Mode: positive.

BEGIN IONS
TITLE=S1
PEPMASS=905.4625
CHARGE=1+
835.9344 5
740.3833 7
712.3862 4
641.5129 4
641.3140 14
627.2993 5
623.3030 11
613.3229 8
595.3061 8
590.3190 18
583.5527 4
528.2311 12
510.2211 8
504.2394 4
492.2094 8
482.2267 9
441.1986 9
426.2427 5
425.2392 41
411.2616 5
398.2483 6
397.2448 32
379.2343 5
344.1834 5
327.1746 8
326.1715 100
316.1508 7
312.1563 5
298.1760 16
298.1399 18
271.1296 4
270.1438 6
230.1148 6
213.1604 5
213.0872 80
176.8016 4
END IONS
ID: No confident match or formula. It comes off at 4.2 min.

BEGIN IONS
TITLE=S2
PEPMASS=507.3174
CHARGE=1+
507.3199 2 C26H43N4O6+ precursor
376.2233 6 C20H30N3O4+ (loss of C6H13NO2)
359.2163 3
358.2129 12 C20H28N3O3+ (loss of C6H15NO3)
346.2341 2
264.1428 2
263.1393 26 C14H19N2O3+
246.1325 3
245.1862 13 C12H25N2O3+
245.1288 31 C14H17N2O2+
235.1444 19 C13H19N2O2+
215.1392 8 C10H19N2O3+
190.1229 3
187.1444 8 C9H19N2O2+
135.0999 7
134.0965 100 C9H12N+
132.1020 2
120.0808 4
END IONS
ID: C26H43N4O6+; most likely C26H42N4O6 as [M+H]+. No structure assigned. (p = 0.91). It comes off at 3.7 min.

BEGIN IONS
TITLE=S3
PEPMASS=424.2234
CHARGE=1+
308.1473 2
307.1445 14 C19H19N2O2+ (loss of C5H11NO2)
280.1530 15
279.1496 100 C18H19N2O+ (loss of C6H11NO3)
278.1581 3
277.1550 23 C15H21N2O3+ (loss of C9H9NO)
252.1581 5
251.1546 51 C17H19N2+ (loss of C7H11NO4)
222.1281 10 C16H16N+
134.0966 24 C9H12N+
133.0843 4
132.0809 86 C9H10N+
121.0842 2
120.0809 45
105.0700 4
END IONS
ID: C24H30N3O4+; most likely C24H29N3O4 as [M+H]+. No structure assigned. Likely class: Carboxylic acids and derivatives. (p = 0.85). It comes off at 4.3 min.

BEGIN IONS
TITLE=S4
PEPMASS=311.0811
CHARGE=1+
311.0811 100 C12H15N4O4S+ precursor
246.1071 1
245.1035 15 C12H13N4O2+ (loss of H2O2S)
236.0337 1
218.0232 9 C6H8N3O4S+ from *S(=O)(=O)Nc1cc(OC)nc(OC)n1
157.0801 1
157.0150 1
156.0769 30 C6H10N3O2+ from *Nc1cc(OC)nc(OC)n1
156.0115 33 C6H6NO2S+ from *S(=O)(=O)c1ccc(N)cc1
155.0690 1
108.0444 7 C6H6NO+
END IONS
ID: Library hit: Sulfadimethoxine; C12H14N4O4S; [M+H]+; COc1cc(NS(=O)(=O)c2ccc(N)cc2)nc(OC)n1. (Benzenoids / Benzene and substituted derivatives). It comes off at 3.8 min.

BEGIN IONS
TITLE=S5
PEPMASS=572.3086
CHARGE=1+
572.3096 4 C29H42N5O7+ precursor
441.2137 16 C23H29N4O5+ (loss of C6H13NO2)
398.1934 5 C18H28N3O7+ (loss of C11H14N2)
353.1903 5
352.1874 33 C17H26N3O5+
343.1490 11
342.2022 3
342.1454 100 C18H20N3O4+
325.1184 12 C18H17N2O4+
314.1502 27 C17H20N3O3+
299.1030 3
284.1245 19 C12H18N3O5+
266.1137 4
256.1294 4 C11H18N3O4+
231.1709 13 C11H23N2O3+
229.1184 6 C10H17N2O4+
228.0870 3
213.1025 7 C13H13N2O+
213.0874 8 C9H13N2O4+
201.1236 3
196.0760 25 C13H10NO+
186.1110 6
185.1076 74 C12H13N2+
184.0761 3
170.0604 4 C11H8NO+
168.0810 5 C12H10N+
159.0993 5
159.0921 5 C10H11N2+
158.0967 77 C11H12N+
157.0611 3
156.0812 19 C11H10N+
136.0757 4 C8H10NO+
132.1022 8 C6H14NO2+
130.0652 6 C9H8N+
103.0391 6 C4H7O3+
102.0551 3
END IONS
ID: C29H42N5O7+; most likely C29H41N5O7 as [M+H]+. No structure assigned. (p = 0.95). It comes off at 3.9 min.

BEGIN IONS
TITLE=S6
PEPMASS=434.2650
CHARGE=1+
303.1707 9 C17H23N2O3+ (loss of C6H13NO2)
287.1967 3
285.1599 5 C17H21N2O2+ (loss of C6H15NO3)
276.1793 9
275.1757 91 C16H23N2O2+ (loss of C7H13NO3)
257.1650 15 C16H21N2O+ (loss of C7H15NO4)
247.1812 4
245.1863 10 C12H25N2O3+ (loss of C11H11NO2)
229.1703 13 C15H21N2+
163.0948 6
162.0915 100 C10H12NO+
144.0810 3
128.1071 8 C7H14NO+
120.0809 51
END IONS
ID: C23H36N3O5+; most likely C23H35N3O5 as [M+H]+. No structure assigned. (p = 0.99). It comes off at 4.9 min.

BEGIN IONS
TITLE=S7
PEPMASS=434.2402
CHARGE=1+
434.2405 100 C21H32N5O5+ precursor
417.2136 2 C21H29N4O5+ (loss of NH3)
416.2307 1
400.1864 1
375.1918 2 C20H27N2O5+ (loss of CH5N3)
374.2082 2 C20H28N3O4+ (loss of CH4N2O)
305.1610 1
260.1287 1
232.1336 8 C14H18NO2+
204.1383 1 C13H18NO+
175.1192 11 C6H15N4O2+
159.0962 1
159.0896 1
158.0927 29 C6H12N3O2+
123.0807 1
120.0809 10
116.0708 5 C5H10NO2+
115.0867 4 C5H11N2O+
113.0711 1
112.0871 5 C5H10N3+
END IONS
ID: C21H32N5O5+; most likely C21H31N5O5 as [M+H]+. No structure assigned. Likely class: Carboxylic acids and derivatives. (p = 0.99). It comes off at 4.1 min.

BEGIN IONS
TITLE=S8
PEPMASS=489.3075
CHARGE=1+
489.3082 44 C26H41N4O5+ precursor
376.2238 7 C20H30N3O4+ (loss of C6H11NO)
359.2168 4
358.2130 22 C20H28N3O3+ (loss of C6H13NO2)
343.2427 11
342.2392 82 C17H32N3O4+ (loss of C9H9NO)
340.2023 3
324.2284 3
246.1902 3
246.1320 7
245.1862 31 C12H25N2O3+
245.1288 97 C14H17N2O2+
218.1371 5
217.1339 100 C13H17N2O+
212.1477 5
211.1444 64 C11H19N2O2+
184.1531 3
183.1494 43 C10H19N2O+
132.1019 5 C6H14NO2+
126.0551 3
120.0809 29
END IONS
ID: C26H41N4O5+; most likely C26H40N4O5 as [M+H]+. No structure assigned. Likely class: Polypeptides. (p = 1.00). It comes off at 4.2 min.

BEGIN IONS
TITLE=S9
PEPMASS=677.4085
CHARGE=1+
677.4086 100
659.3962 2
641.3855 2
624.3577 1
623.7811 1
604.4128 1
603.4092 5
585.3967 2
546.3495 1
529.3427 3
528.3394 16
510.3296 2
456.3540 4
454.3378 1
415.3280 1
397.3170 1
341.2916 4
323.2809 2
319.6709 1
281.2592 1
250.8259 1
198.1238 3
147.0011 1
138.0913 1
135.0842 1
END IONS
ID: Unassigned. It comes off at 4.9 min.

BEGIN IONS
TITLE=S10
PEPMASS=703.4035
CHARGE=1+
703.4069 7 C35H55N6O9+ precursor
590.3188 3
538.3240 10 C26H44N5O7+ (loss of C9H11NO2)
510.3297 26 C25H44N5O6+ (loss of C10H11NO3)
493.3028 3
440.2582 3
439.2855 2
439.2560 36 C21H35N4O6+
426.2423 4
425.2403 29 C20H33N4O6+
412.2644 5
411.2607 46
397.2457 13 C19H33N4O5+
379.2346 3
327.1741 8
326.1715 100 C15H24N3O5+
326.1513 2
308.1609 3
298.1767 8 C14H24N3O4+
295.1288 2
265.1551 3
229.1188 5 C10H17N2O4+
213.1599 8 C11H21N2O2+
213.0873 35 C9H13N2O4+
211.1443 6 C11H19N2O2+
201.1237 6 C9H17N2O3+
198.0761 3
185.1650 3
183.1497 6 C10H19N2O+
166.0866 2
END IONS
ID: C35H55N6O9+; most likely C35H54N6O9 as [M+H]+. No structure assigned. (p = 0.98). It comes off at 4.0 min.

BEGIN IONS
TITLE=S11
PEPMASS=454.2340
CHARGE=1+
337.1550 4 C20H21N2O3+ (loss of C5H11NO2)
319.1441 3
310.1636 7
309.1601 68 C19H21N2O2+ (loss of C6H11NO3)
307.1658 7 C16H23N2O4+ (loss of C9H9NO)
291.1495 16 C19H19N2O+ (loss of C6H13NO4)
281.1653 3
265.1551 18 C14H21N2O3+ (loss of C11H11NO2)
264.1575 2
263.1547 16 C18H19N2+ (loss of C7H13NO5)
222.1279 3
219.1495 2
163.0949 5
162.0916 100 C10H12NO+
144.0807 7 C10H10N+
134.0964 4 C9H12N+
123.0804 2
120.0809 66
END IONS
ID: C25H32N3O5+; most likely C25H31N3O5 as [M+H]+. No structure assigned. Likely class: Carboxylic acids and derivatives. (p = 0.97). It comes off at 5.0 min.
Possible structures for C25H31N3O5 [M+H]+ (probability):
CC(C)C(NC(=O)C(Cc1ccccc1)NC(=O)C(Cc1ccccc1)NCC=O)C(=O)O (in silico), p=13%
CC(=O)NC(Cc1ccccc1)C(=O)NC(Cc1ccccc1)C(=O)NC(C(=O)O)C(C)C (in silico), p=4%
other, p=83%

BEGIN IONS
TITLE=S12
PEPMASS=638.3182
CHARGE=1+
638.3194 18 C33H44N5O8+ precursor
492.2535 4
491.2507 27 C24H35N4O7+ (loss of C9H9NO)
474.2438 6
473.2400 30 C24H33N4O6+ (loss of C9H11NO2)
455.2304 3
446.2482 8
445.2451 49 C23H33N4O5+ (loss of C10H11NO3)
376.1868 3
375.1747 12
374.1716 100 C19H24N3O5+
356.1610 11 C19H22N3O4+
346.1767 9 C18H24N3O4+
327.1748 5
326.1715 68 C15H24N3O5+
298.1764 5 C14H24N3O4+
277.1182 2
265.1550 11 C14H21N2O3+
246.1322 6
245.1288 65 C14H17N2O2+
229.1187 12 C10H17N2O4+
228.1066 4
227.1030 88 C10H15N2O4+
218.1376 3
217.1339 50 C13H17N2O+
211.1077 4
201.1236 13 C9H17N2O3+
199.1079 14 C9H15N2O3+
183.1131 10 C9H15N2O2+
166.0865 23 C9H12NO2+
120.0809 27
102.0551 13 C4H8NO2+
END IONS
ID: C33H44N5O8+; most likely C33H43N5O8 as [M+H]+. No structure assigned. (p = 1.00). It comes off at 3.7 min.
Possible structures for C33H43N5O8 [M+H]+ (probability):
CC(C)C(NC(=O)C(CCC(=O)O)NC(=O)C1CCCN1C(=O)C(N)Cc1ccccc1)C(=O)NC(Cc1ccccc1)C(=O)O (in silico), p=22%
other, p=78%

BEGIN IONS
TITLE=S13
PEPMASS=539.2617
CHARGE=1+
539.2619 28 C27H35N6O6+ precursor
496.2754 17
495.2721 100 C26H35N6O4+ (loss of CO2)
479.2494 3
478.2457 14 C26H32N5O4+ (loss of CH3NO2)
436.2233 12 C25H30N3O4+ (loss of C2H5N3O2)
374.1824 3
349.2071 3
348.2036 26 C17H26N5O3+ (loss of C10H9NO3)
339.1707 10 C20H23N2O3+
331.1760 3
330.1927 7
313.1675 5
302.1977 4
289.1549 2
285.1714 13 C16H21N4O+
271.1437 2
270.1241 8 C15H16N3O2+
243.1496 6 C15H19N2O+
243.1134 6 C14H15N2O2+
242.1291 5 C14H16N3O+
215.1183 6 C13H15N2O+
183.1243 22 C8H15N4O+
166.0977 4 C8H12N3O+
146.0966 2
141.1024 15 C7H13N2O+
140.0821 4 C6H10N3O+
133.0860 3
120.0810 3
112.0870 4
END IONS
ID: C27H35N6O6+; most likely C27H34N6O6 as [M+H]+. No structure assigned. Likely class: Carboxylic acids and derivatives. (p = 0.95). It comes off at 3.7 min.

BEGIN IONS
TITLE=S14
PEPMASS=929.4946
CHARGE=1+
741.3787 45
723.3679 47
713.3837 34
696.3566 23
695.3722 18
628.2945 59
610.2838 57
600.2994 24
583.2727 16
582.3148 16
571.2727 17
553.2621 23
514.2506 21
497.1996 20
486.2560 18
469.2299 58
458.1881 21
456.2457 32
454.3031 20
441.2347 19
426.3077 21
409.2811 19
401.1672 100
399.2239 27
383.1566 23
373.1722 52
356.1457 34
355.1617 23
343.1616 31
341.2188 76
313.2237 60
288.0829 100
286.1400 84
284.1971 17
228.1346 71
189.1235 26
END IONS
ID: No annotation. It comes off at 4.3 min.

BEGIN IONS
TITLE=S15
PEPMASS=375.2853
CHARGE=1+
340.2678 14
339.2645 100 C19H35N2O3+ (loss of 2 H2O)
322.2379 2
321.2539 8 C19H33N2O2+ (loss of 3 H2O)
258.1701 4
230.1753 10 C12H24NO3+ (loss of C7H15NO2)
212.1646 6 C12H22NO2+ (loss of C7H17NO3)
211.1442 5
187.1442 5 C9H19N2O2+ (loss of C10H20O3)
170.1370 2
169.1337 44 C9H17N2O+
128.1070 3
119.1260 2
118.1227 62 C6H16NO+
100.1121 5 C6H14N+
END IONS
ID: C19H39N2O5+; most likely C19H38N2O5 as [M+H]+. No structure assigned. Likely class: Carboxylic acids and derivatives. (p = 0.97). It comes off at 5.4 min.
Possible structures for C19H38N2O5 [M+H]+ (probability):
CCCCCCCC(O)CC(=O)NC(CO)C(=O)NC(CO)CC(C)C, p=44%
other, p=56%

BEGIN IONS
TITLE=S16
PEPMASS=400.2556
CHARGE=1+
400.2559 100 C18H34N5O5+ precursor
383.2288 1 C18H31N4O5+ (loss of NH3)
382.2457 1 C18H32N5O4+ (loss of H2O)
366.2026 1
359.1280 1
358.2342 1
341.2079 1 C17H29N2O5+ (loss of CH5N3)
340.2232 1 C17H30N3O4+ (loss of CH4N2O)
317.1177 1
226.1442 1 C12H20NO3+ (loss of C6H14N4O2)
198.1490 6 C11H20NO2+
175.1191 12 C6H15N4O2+
159.0959 1
158.0926 22 C6H12N3O2+
116.0707 4 C5H10NO2+
115.0867 3 C5H11N2O+
113.0710 1
112.0870 4 C5H10N3+
END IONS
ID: C18H34N5O5+; most likely C18H33N5O5 as [M+H]+. No structure assigned. Likely class: Carboxylic acids and derivatives. (p = 0.97). It comes off at 3.8 min.

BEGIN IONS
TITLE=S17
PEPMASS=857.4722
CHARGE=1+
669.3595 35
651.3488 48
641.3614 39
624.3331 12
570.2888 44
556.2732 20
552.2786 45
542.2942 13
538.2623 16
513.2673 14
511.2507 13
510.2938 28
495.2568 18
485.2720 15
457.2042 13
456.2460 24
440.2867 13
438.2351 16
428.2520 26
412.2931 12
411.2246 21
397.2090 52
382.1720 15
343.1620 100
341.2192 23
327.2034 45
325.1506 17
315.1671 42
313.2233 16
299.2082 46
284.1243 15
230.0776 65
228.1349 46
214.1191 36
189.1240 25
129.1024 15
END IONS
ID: Not annotated. It comes off at 3.9 min.

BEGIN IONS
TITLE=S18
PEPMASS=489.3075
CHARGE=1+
489.3079 27 C26H41N4O5+ precursor
471.2974 2
376.2236 7 C20H30N3O4+ (loss of C6H11NO)
359.2159 3
358.2130 23 C20H28N3O3+ (loss of C6H13NO2)
343.2425 6
342.2392 52 C17H32N3O4+ (loss of C9H9NO)
324.2285 2
246.1322 9
245.1862 21 C12H25N2O3+
245.1288 100 C14H17N2O2+
229.1551 3
218.1373 7
217.1339 78 C13H17N2O+
212.1479 5
211.1443 68 C11H19N2O2+
199.1807 2
184.1528 2
183.1494 46 C10H19N2O+
133.0861 3
120.0809 22
END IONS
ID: C26H41N4O5+; most likely C26H40N4O5 as [M+H]+. No structure assigned. Likely class: Polypeptides. (p = 1.00). It comes off at 3.7 min.

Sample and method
Sample origin: Variovorax sp. PDC80
Acquired on: Q Exactive
Material: culture supernatant
Medium: R2A
Strain: Variovorax sp. PDC80
Method: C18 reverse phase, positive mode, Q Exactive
Extract: methanol-water (1:1)
Study: Populus trees 153 microbial isolates
